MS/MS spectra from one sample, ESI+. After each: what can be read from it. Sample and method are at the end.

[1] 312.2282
Vs (over 50%) at m/z 294.2176 [C16H28N3O2+ loss of H2O].
S (20 to 50%) at m/z 312.2281 [C16H30N3O3+ (precursor)].
M (5 to 20%) at m/z 224.2014 [C14H26NO+ loss of C2H4N2O2] 266.2227 [C15H28N3O+ loss of CH2O2] 295.2214.
W (up to 5%) at m/z 95.0856 120.0809 181.0975 [C9H13N2O2+] 196.2065 [C13H26N+] 267.2257.
-> Ion C16H30N3O3+, likely [M+H]+ of C16H29N3O3; structure open. RT = 3.5 min

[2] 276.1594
Vs (over 50%) at m/z 276.1593 [C16H22NO3+ (precursor)].
S (20 to 50%) at m/z 123.0442 [C7H7O2+].
M (5 to 20%) at m/z 86.0965 [C5H12N+] 112.0758 [C6H10NO+] 138.0916 [C8H12NO+].
W (up to 5%) at m/z 69.0701 [C5H9+] 81.0700 84.0808 [C5H10N+] 87.0998 93.0699 119.0855 124.0475 128.1072 [C7H14NO+] 131.0493 [C9H7O+] 134.0964 135.1171 149.0599 [C9H9O2+] 153.1148 154.1228 [C9H16NO+] 163.0753 [C10H11O2+] 191.0705 [C11H11O3+ loss of C5H11N] 230.1170.
-> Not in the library, but it fragments like Piperanine (O=C(C=CCCc1ccc2c(c1)OCO2)N1CCCCC1) offset by -12.0000 = -C. 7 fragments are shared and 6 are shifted. Likely C16H21NO3, observed as [M+H]+. Treat the relationship as a lead only. RT = 3.6 min

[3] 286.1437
Vs (over 50%) at m/z 98.0601 [C5H8NO+] 215.0702 [C13H11O3+ loss of C4H9N].
S (20 to 50%) at m/z 72.0810 [C4H10N+] 112.0757 [C6H10NO+] 150.0914 [C9H12NO+] 169.0648 [C12H9O+] 286.1441 [C17H20NO3+ (precursor)].
M (5 to 20%) at m/z 84.0809 [C5H10N+] 91.8920 107.0855 [C8H11+] 123.0442 [C7H7O2+] 123.0805 [C8H11O+] 131.0494 [C9H7O+] 141.0698 [C11H9+] 149.0597 [C9H9O2+] 165.1148 [C10H15NO+•] 166.1227 [C10H16NO+] 173.0598 [C11H9O2+] 186.7994 187.0753 [C12H11O2+ loss of C5H9NO] 197.0596 [C13H9O2+ loss of C4H11NO] 216.0730.
-> Ion C17H20NO3+, likely [M+H]+ of C17H19NO3; structure open. RT = 3.7 min.
Possible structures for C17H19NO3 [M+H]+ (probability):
  O=C(C=CC=CC=Cc1ccc(O)c(O)c1)N1CCCC1 (in silico) (17%)
  not listed (83%)

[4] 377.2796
Vs (over 50%) at m/z 72.0810 [C4H10N+] 359.2693 [C22H35N2O2+ loss of H2O].
S (20 to 50%) at m/z 121.1014 [C9H13+] 342.2425 [C22H32NO2+ loss of H2O + NH3] 360.2740 377.2797 [C22H37N2O3+ (precursor)].
M (5 to 20%) at m/z 67.0546 [C5H7+] 79.0545 [C6H7+] 81.0700 [C6H9+] 93.0700 [C7H9+] 95.0855 [C7H11+] 107.0857 [C8H11+] 109.1013 [C8H13+] 133.1015 [C10H13+] 147.0807 [C10H11O+] 151.0756 [C9H11O2+] 201.0917 [C13H13O2+] 225.1638 243.1746 [C17H23O+] 253.1589 271.1695 288.1960 [C18H26NO2+ loss of C4H11NO].
-> Ion C22H37N2O3+, likely [M+H]+ of C22H36N2O3; structure open. RT = 3.7 min

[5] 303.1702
Vs (over 50%) at m/z 180.1021 [C10H14NO2+].
S (20 to 50%) at m/z 124.0759 [C7H10NO+].
M (5 to 20%) at m/z 181.1055.
W (up to 5%) at m/z 138.0916 303.1705 [C17H23N2O3+ (precursor)].
-> Tentative composition C17H23N2O3+. RT = 3.7 min

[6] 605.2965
Vs (over 50%) at m/z 180.1020 [C10H14NO2+] 299.1387 [C17H19N2O3+].
S (20 to 50%) at m/z 73.0286 [C3H5O2+] 89.0597 133.0859 301.1545 [C17H21N2O3+] 303.1702 [C17H23N2O3+] 480.2127 [C26H30N3O6+].
M (5 to 20%) at m/z 80.0545 87.0441 [C4H7O2+] 91.8917 102.0676 124.0758 [C7H10NO+] 124.0807 166.0864 [C9H12NO2+] 177.1122 271.1440 [C16H19N2O2+] 300.1422 304.1725 305.1491 [C16H21N2O4+] 462.2016 [C26H28N3O5+] 481.2165.
-> Ion C33H41N4O7+, likely [M+H]+ of C33H40N4O7; structure open. Class: Tetrapyrroles and derivatives. RT = 3.8 min

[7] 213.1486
Vs (over 50%) at m/z 67.0546 [C5H7+] 81.0700 [C6H9+] 93.0699 [C7H9+].
S (20 to 50%) at m/z 69.0702 [C5H9+] 79.0544 [C6H7+] 83.0856 [C6H11+] 95.0855 [C7H11+] 107.0856 [C8H11+] 121.1012 [C9H13+ loss of C3H8O3] 133.1014 [C10H13+ loss of C2H8O3] 135.1170 [C10H15+ loss of C2H6O3] 149.1326 [C11H17+ loss of CH2O2 + H2O] 159.1169 [C12H15+ loss of 3 H2O].
M (5 to 20%) at m/z 55.0547 [C4H7+] 91.0542 [C7H7+] 97.0648 [C6H9O+] 109.1013 [C8H13+] 111.0806 [C7H11O+] 117.0700 [C9H9+ loss of C3H12O3] 131.0857 [C10H11+ loss of C2H10O3] 177.1275 [C12H17O+ loss of 2 H2O] 195.1384 [C12H19O2+ loss of H2O].
-> The ion is C12H21O3+. RT = 3.9 min

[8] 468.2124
Vs (over 50%) at m/z 408.1915 [C23H26N3O4+ loss of C2H4O2] 468.2126 [C25H30N3O6+ (precursor)].
S (20 to 50%) at m/z 81.0700 [C6H9+] 98.9842 109.1014 [C8H13+] 287.1389 [C16H19N2O3+] 299.1388 [C17H19N2O3+] 343.1291 [C18H19N2O5+] 397.3103 415.3201.
M (5 to 20%) at m/z 95.0855 [C7H11+] 107.0856 [C8H11+] 121.1014 [C9H13+] 159.1168 [C12H15+] 173.0212 227.1177 [C14H15N2O+] 271.1072 [C15H15N2O3+] 287.2001 [C19H27O2+] 288.1445 331.1295 [C17H19N2O5+] 379.2988 409.1947.
-> Ion C25H30N3O6+, likely [M+H]+ of C25H29N3O6; structure open. RT = 3.9 min

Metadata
Species: Homo sapiens
Mass spectrometer: Q Exactive
Study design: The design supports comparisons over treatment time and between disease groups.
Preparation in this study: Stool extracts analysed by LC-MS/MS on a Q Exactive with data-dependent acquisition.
Clinical group: Crohn's disease
Time: week 4
Material: feces
Title: Untargeted Metabolomics Samples UCSD
Keywords: untargeted metabolomics, LCMS
